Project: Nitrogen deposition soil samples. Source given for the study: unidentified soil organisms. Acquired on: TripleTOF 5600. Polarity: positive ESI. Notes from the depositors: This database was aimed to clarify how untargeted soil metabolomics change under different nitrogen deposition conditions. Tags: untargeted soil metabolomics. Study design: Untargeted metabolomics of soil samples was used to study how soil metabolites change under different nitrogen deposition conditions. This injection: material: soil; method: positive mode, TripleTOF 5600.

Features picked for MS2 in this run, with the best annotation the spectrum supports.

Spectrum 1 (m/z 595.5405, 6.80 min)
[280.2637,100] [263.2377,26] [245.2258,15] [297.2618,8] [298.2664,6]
Composition C36H71N2O4+; not identified further.
Peaks: 280.2637 = C18H34NO+ | 263.2377 = C18H31O+ | 245.2258 = C18H29+

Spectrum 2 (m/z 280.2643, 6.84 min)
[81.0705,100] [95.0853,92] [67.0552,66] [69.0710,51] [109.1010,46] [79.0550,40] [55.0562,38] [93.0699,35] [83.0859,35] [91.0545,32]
Composition C18H34NO+; not identified further.
Peaks: 109.1010 = C8H13+ loss of C10H21NO | 95.0853 = C7H11+ loss of C11H23NO | 93.0699 = C7H9+ loss of C11H25NO | 91.0545 = C7H7+ loss of C11H27NO | 83.0859 = C6H11+ loss of C12H23NO | 81.0705 = C6H9+ loss of C12H25NO | 79.0550 = C6H7+ | 69.0710 = C5H9+ | 67.0552 = C5H7+

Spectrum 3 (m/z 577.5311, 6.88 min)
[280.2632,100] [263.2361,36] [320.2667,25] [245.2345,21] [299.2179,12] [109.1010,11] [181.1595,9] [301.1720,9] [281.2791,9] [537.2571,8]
Composition C36H69N2O3+; not identified further. Another ion of the same compound would help confirm this.
Peaks: 280.2632 = C18H34NO+ | 263.2361 = C18H31O+ | 181.1595 = C12H21O+ | 109.1010 = C8H13+

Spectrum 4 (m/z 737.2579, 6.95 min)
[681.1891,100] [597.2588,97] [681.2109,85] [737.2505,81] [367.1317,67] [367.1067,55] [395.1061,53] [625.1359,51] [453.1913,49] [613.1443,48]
Unknown.

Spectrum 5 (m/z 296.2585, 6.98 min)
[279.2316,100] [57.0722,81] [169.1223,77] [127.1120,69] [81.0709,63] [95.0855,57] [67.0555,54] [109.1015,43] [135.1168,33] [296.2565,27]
Composition C18H34NO2+; not identified further. Possibly formed in the source.
Peaks: 296.2565 = C18H34NO2+ (precursor) | 279.2316 = C18H31O2+ loss of NH3 | 169.1223 = C10H17O2+ loss of C8H17N | 135.1168 = C10H15+ loss of C8H19NO2 | 127.1120 = C8H15O+ loss of C10H19NO | 109.1015 = C8H13+ loss of C10H21NO2 | 95.0855 = C7H11+ | 81.0709 = C6H9+ | 67.0555 = C5H7+

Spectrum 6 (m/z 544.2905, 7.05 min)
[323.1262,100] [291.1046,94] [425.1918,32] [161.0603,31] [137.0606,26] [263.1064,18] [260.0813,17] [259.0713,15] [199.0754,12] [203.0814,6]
Composition C30H42NO8+; not identified further. Class: 2-arylbenzofuran flavonoids.
Peaks: 323.1262 = C20H19O4+ | 263.1064 = C18H15O2+ | 199.0754 = C13H11O2+ | 161.0603 = C10H9O2+ | 137.0606 = C8H9O2+

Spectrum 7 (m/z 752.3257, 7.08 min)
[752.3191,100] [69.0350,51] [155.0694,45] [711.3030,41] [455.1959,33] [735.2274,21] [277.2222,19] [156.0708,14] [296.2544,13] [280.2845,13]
Unassigned.

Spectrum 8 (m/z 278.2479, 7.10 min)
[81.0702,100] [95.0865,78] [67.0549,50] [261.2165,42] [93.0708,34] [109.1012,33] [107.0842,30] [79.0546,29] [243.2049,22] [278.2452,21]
Composition C18H32NO+; not identified further.
Peaks: 278.2452 = C18H32NO+ (precursor) | 109.1012 = C8H13+ loss of C10H19NO | 107.0842 = C8H11+ loss of C10H21NO | 95.0865 = C7H11+ loss of C11H21NO | 93.0708 = C7H9+ loss of C11H23NO | 81.0702 = C6H9+ loss of C12H23NO | 79.0546 = C6H7+ loss of C12H25NO | 67.0549 = C5H7+

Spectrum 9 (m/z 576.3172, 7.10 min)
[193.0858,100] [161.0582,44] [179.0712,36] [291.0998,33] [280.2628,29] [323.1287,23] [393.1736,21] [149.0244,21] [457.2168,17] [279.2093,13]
Composition C31H46NO9+; not identified further.
Peaks: 291.0998 = C19H15O3+ | 280.2628 = C18H34NO+ | 279.2093 = C21H27+ | 193.0858 = C11H13O3+ | 179.0712 = C10H11O3+ | 149.0244 = C8H5O3+

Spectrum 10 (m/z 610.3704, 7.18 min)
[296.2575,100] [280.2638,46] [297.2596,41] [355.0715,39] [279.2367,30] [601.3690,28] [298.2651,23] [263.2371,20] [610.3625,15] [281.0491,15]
Unassigned.

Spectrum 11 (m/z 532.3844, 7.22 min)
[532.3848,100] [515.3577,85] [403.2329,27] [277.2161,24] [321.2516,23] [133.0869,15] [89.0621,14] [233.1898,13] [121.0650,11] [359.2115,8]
Composition C28H54NO8+; not identified further.
Peaks: 532.3848 = C28H54NO8+ (precursor) | 515.3577 = C28H51O8+ loss of NH3 | 403.2329 = C20H35O8+ loss of C8H19N | 277.2161 = C18H29O2+ | 233.1898 = C16H25O+ | 121.0650 = C8H9O+

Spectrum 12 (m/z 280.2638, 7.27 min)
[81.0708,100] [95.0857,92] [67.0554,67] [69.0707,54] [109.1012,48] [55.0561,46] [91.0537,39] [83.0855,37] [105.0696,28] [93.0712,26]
Composition C18H34NO+; not identified further.
Peaks: 109.1012 = C8H13+ loss of C10H21NO | 105.0696 = C8H9+ loss of C10H25NO | 95.0857 = C7H11+ loss of C11H23NO | 93.0712 = C7H9+ loss of C11H25NO | 91.0537 = C7H7+ loss of C11H27NO | 83.0855 = C6H11+ loss of C12H23NO | 81.0708 = C6H9+ loss of C12H25NO | 69.0707 = C5H9+ | 67.0554 = C5H7+

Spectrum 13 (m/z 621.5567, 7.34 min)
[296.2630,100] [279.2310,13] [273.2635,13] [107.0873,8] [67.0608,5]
No annotation.

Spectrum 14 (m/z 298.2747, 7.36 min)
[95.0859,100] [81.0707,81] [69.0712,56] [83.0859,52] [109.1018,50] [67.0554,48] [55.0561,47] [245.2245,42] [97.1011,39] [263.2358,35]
Composition C18H36NO2+; not identified further.
Peaks: 263.2358 = C18H31O+ loss of H2O + NH3 | 245.2245 = C18H29+ loss of 2 H2O + NH3 | 109.1018 = C8H13+ loss of C10H23NO2 | 97.1011 = C7H13+ | 95.0859 = C7H11+ | 83.0859 = C6H11+ | 81.0707 = C6H9+ | 69.0712 = C5H9+ | 67.0554 = C5H7+

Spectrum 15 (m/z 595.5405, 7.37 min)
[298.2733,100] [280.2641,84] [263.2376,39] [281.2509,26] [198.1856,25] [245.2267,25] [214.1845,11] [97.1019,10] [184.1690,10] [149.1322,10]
Composition C36H71N2O4+; not identified further.
Peaks: 298.2733 = C18H36NO2+ | 280.2641 = C18H34NO+ | 263.2376 = C18H31O+ | 245.2267 = C18H29+ | 198.1856 = C12H24NO+ | 184.1690 = C11H22NO+ | 149.1322 = C11H17+ | 97.1019 = C7H13+

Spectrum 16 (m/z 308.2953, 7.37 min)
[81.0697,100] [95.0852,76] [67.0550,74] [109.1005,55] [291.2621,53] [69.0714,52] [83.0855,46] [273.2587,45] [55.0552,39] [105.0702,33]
Composition C20H38NO+; not identified further.
Peaks: 273.2587 = C20H33+ loss of H2O + NH3 | 109.1005 = C8H13+ loss of C12H25NO | 105.0702 = C8H9+ | 95.0852 = C7H11+ | 83.0855 = C6H11+ | 81.0697 = C6H9+ | 69.0714 = C5H9+ | 67.0550 = C5H7+ | 55.0552 = C4H7+

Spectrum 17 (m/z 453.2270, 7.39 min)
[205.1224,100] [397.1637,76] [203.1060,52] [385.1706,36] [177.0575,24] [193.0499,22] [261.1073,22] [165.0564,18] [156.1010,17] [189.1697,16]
Ion C27H33O6+, likely [M+H]+ of C27H32O6; structure open.
Peaks: 397.1637 = C23H25O6+ loss of C4H8 | 205.1224 = C13H17O2+ | 203.1060 = C13H15O2+ | 193.0499 = C10H9O4+
Candidates for C27H32O6 [M+H]+, with the chance of each: C=CC(C)(C)c1cc(C2COc3cc(OC)c(CC=C(C)C)c(O)c3C2=O)c(OC)cc1O (in silico): 0.08 | COc1cc(O)c(C2COc3c(CC=C(C)C)c(OC)cc(O)c3C2=O)cc1CC=C(C)C: 0.06 | something else: 0.86

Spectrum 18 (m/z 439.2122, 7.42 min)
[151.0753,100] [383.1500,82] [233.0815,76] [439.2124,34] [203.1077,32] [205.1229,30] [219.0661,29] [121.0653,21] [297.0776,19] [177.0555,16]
Ion C26H31O6+, likely [M+H]+ of C26H30O6; structure open.
Peaks: 439.2124 = C26H31O6+ (precursor) | 383.1500 = C22H23O6+ loss of C4H8 | 297.0776 = C17H13O5+ loss of C9H18O | 233.0815 = C13H13O4+ | 219.0661 = C12H11O4+ | 205.1229 = C13H17O2+ | 203.1077 = C13H15O2+ | 177.0555 = C10H9O3+ | 151.0753 = C9H11O2+ | 121.0653 = C8H9O+

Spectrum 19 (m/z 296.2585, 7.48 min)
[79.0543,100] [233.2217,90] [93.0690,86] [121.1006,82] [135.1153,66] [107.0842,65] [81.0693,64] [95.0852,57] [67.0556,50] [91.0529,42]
Composition C18H34NO2+; not identified further.
Peaks: 121.1006 = C9H13+ loss of C9H21NO2 | 107.0842 = C8H11+ loss of C10H23NO2 | 95.0852 = C7H11+ | 93.0690 = C7H9+ | 91.0529 = C7H7+ | 81.0693 = C6H9+ | 79.0543 = C6H7+ | 67.0556 = C5H7+

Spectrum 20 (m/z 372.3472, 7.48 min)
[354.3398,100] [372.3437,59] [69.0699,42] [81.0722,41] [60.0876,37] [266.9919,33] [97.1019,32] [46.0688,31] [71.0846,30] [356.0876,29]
Composition C22H46NO3+; not identified further.
Peaks: 372.3437 = C22H46NO3+ (precursor) | 354.3398 = C22H44NO2+ loss of H2O | 97.1019 = C7H13+ | 71.0846 = C5H11+ | 69.0699 = C5H9+

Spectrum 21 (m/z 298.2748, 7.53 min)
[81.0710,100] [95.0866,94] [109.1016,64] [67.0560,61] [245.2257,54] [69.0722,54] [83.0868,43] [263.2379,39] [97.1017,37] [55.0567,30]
Composition C18H36NO2+; not identified further.
Peaks: 263.2379 = C18H31O+ loss of H2O + NH3 | 245.2257 = C18H29+ loss of 2 H2O + NH3 | 109.1016 = C8H13+ loss of C10H23NO2 | 97.1017 = C7H13+ | 95.0866 = C7H11+ | 83.0868 = C6H11+ | 81.0710 = C6H9+

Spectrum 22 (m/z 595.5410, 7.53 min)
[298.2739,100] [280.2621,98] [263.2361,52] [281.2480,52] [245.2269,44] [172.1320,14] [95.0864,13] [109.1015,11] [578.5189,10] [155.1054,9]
Composition C36H71N2O4+; not identified further.
Peaks: 578.5189 = C36H68NO4+ loss of NH3 | 298.2739 = C18H36NO2+ | 281.2480 = C18H33O2+ | 280.2621 = C18H34NO+ | 263.2361 = C18H31O+ | 245.2269 = C18H29+ | 172.1320 = C9H18NO2+ | 155.1054 = C9H15O2+ | 109.1015 = C8H13+ | 95.0864 = C7H11+

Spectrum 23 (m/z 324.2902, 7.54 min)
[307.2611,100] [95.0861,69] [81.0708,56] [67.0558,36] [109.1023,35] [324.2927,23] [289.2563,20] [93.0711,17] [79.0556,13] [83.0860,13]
Composition C20H38NO2+; not identified further.
Peaks: 324.2927 = C20H38NO2+ (precursor) | 307.2611 = C20H35O2+ loss of NH3 | 109.1023 = C8H13+ | 95.0861 = C7H11+ | 93.0711 = C7H9+ | 83.0860 = C6H11+ | 81.0708 = C6H9+ | 79.0556 = C6H7+

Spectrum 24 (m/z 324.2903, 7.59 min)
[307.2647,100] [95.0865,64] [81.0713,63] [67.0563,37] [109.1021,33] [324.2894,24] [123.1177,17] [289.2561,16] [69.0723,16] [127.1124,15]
Composition C20H38NO2+; not identified further.
Peaks: 324.2894 = C20H38NO2+ (precursor) | 307.2647 = C20H35O2+ loss of NH3 | 127.1124 = C8H15O+ loss of C12H23NO | 123.1177 = C9H15+ | 109.1021 = C8H13+ | 95.0865 = C7H11+ | 81.0713 = C6H9+

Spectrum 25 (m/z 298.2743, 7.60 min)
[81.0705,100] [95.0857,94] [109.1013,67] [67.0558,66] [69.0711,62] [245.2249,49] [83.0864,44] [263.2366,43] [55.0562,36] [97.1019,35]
Composition C18H36NO2+; not identified further.
Peaks: 263.2366 = C18H31O+ loss of H2O + NH3 | 245.2249 = C18H29+ loss of 2 H2O + NH3 | 109.1013 = C8H13+ loss of C10H23NO2 | 97.1019 = C7H13+ | 95.0857 = C7H11+ | 83.0864 = C6H11+ | 81.0705 = C6H9+ | 69.0711 = C5H9+ | 67.0558 = C5H7+

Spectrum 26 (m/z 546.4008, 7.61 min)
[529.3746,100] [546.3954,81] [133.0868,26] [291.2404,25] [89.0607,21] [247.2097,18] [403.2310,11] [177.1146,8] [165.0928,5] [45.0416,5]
Composition C29H56NO8+; not identified further.
Peaks: 546.3954 = C29H56NO8+ (precursor) | 529.3746 = C29H53O8+ loss of NH3 | 403.2310 = C20H35O8+ loss of C9H21N

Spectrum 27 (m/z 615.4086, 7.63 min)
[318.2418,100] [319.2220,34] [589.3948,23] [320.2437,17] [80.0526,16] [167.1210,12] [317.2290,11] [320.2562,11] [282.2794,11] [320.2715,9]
Not annotated.

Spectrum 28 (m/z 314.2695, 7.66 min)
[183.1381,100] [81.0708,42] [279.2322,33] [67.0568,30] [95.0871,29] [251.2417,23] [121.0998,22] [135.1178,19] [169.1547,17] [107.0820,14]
Composition C18H36NO3+; not identified further.
Peaks: 279.2322 = C18H31O2+ loss of H2O + NH3 | 183.1381 = C11H19O2+ loss of C7H17NO | 135.1178 = C10H15+ loss of C8H21NO3 | 121.0998 = C9H13+ loss of C9H23NO3 | 95.0871 = C7H11+ | 81.0708 = C6H9+

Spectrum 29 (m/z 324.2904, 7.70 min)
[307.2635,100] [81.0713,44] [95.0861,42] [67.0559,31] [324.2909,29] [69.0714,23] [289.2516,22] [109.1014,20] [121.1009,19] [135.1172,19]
Composition C20H38NO2+; not identified further.
Peaks: 324.2909 = C20H38NO2+ (precursor) | 307.2635 = C20H35O2+ loss of NH3 | 289.2516 = C20H33O+ loss of H2O + NH3 | 135.1172 = C10H15+ loss of C10H23NO2 | 121.1009 = C9H13+ | 109.1014 = C8H13+ | 95.0861 = C7H11+ | 81.0713 = C6H9+ | 69.0714 = C5H9+

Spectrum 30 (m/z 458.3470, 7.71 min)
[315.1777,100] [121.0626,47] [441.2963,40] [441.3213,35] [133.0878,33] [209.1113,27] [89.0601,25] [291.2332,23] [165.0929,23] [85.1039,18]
Composition C25H48NO6+; not identified further.
Peaks: 441.3213 = C25H45O6+ loss of NH3 | 315.1777 = C16H27O6+ loss of C9H21N

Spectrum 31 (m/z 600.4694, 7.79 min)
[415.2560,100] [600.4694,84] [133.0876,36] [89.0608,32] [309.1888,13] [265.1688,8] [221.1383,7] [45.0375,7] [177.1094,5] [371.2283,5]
Composition C30H66NO10+; not identified further.
Peaks: 600.4694 = C30H66NO10+ (precursor) | 415.2560 = C18H39O10+ loss of C12H27N | 371.2283 = C16H35O9+ | 309.1888 = C14H29O7+ | 221.1383 = C10H21O5+ | 89.0608 = C4H9O2+

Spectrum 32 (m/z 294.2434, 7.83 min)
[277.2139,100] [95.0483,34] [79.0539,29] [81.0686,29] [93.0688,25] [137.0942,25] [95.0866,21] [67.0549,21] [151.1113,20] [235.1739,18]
Composition C18H32NO2+; not identified further.
Peaks: 277.2139 = C18H29O2+ loss of NH3 | 151.1113 = C10H15O+ loss of C8H17NO | 95.0866 = C7H11+ loss of C11H21NO2 | 95.0483 = C6H7O+ loss of C12H25NO | 93.0688 = C7H9+ | 81.0686 = C6H9+ | 79.0539 = C6H7+ | 67.0549 = C5H7+

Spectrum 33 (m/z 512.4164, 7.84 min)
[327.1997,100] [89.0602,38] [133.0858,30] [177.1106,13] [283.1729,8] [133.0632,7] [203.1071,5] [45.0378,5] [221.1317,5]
Ion C26H58NO8+, likely [M+NH4]+ of C26H54O8; structure open.
Peaks: 327.1997 = C14H31O8+ loss of C12H27N | 283.1729 = C12H27O7+ | 203.1071 = C13H15O2+ | 177.1106 = C8H17O4+ | 133.0858 = C6H13O3+ | 89.0602 = C4H9O2+
Candidates for C26H54O8 [M+NH4]+, with the chance of each: Dodecylheptaglycol, CCCCCCCCCCCCOCCOCCOCCOCCOCCOCCOCCO: 0.18 | CCCCCCCCCCC(C)OCCOCCOCCOCCOCCOCCOCCO (in silico): 0.07 | CCCCCCCC(CCCC)OCCOCCOCCOCCOCCOCCOCCO: 0.06 | something else: 0.69

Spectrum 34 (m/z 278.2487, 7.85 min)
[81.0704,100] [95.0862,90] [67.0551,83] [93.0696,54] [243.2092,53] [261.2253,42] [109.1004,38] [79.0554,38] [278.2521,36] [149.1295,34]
Composition C18H32NO+; not identified further.
Peaks: 243.2092 = C18H27+ loss of H2O + NH3 | 109.1004 = C8H13+ loss of C10H19NO | 95.0862 = C7H11+ loss of C11H21NO | 93.0696 = C7H9+ loss of C11H23NO | 81.0704 = C6H9+ loss of C12H23NO | 79.0554 = C6H7+ loss of C12H25NO | 67.0551 = C5H7+

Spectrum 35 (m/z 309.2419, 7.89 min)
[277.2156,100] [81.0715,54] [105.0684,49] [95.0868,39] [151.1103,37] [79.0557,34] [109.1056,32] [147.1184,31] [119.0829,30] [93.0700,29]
Composition C19H33O3+; not identified further.
Peaks: 277.2156 = C18H29O2+ loss of CH4O | 147.1184 = C11H15+ loss of C8H18O3 | 95.0868 = C7H11+ | 93.0700 = C7H9+ | 79.0557 = C6H7+

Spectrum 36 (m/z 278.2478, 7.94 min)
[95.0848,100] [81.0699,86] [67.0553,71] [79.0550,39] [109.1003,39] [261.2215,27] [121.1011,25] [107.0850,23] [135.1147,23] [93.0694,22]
Composition C18H32NO+; not identified further. Class: Fatty Acyls.
Peaks: 261.2215 = C18H29O+ loss of NH3 | 121.1011 = C9H13+ loss of C9H19NO | 109.1003 = C8H13+ loss of C10H19NO | 107.0850 = C8H11+ loss of C10H21NO | 95.0848 = C7H11+ loss of C11H21NO | 93.0694 = C7H9+ loss of C11H23NO | 81.0699 = C6H9+ loss of C12H23NO | 79.0550 = C6H7+ loss of C12H25NO | 67.0553 = C5H7+

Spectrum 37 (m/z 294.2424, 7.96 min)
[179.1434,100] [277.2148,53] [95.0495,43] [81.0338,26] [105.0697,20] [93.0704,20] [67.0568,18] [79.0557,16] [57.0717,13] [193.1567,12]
Composition C18H32NO2+; not identified further.
Peaks: 277.2148 = C18H29O2+ loss of NH3 | 179.1434 = C12H19O+ loss of C6H13NO | 105.0697 = C8H9+ loss of C10H23NO2 | 95.0495 = C6H7O+ loss of C12H25NO | 93.0704 = C7H9+ | 81.0338 = C5H5O+ | 79.0557 = C6H7+

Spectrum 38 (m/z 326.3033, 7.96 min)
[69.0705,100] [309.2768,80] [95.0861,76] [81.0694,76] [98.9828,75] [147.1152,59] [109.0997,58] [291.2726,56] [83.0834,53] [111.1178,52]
Composition C20H40NO2+; not identified further.
Peaks: 309.2768 = C20H37O2+ loss of NH3 | 111.1178 = C8H15+ | 95.0861 = C7H11+ | 81.0694 = C6H9+ | 69.0705 = C5H9+
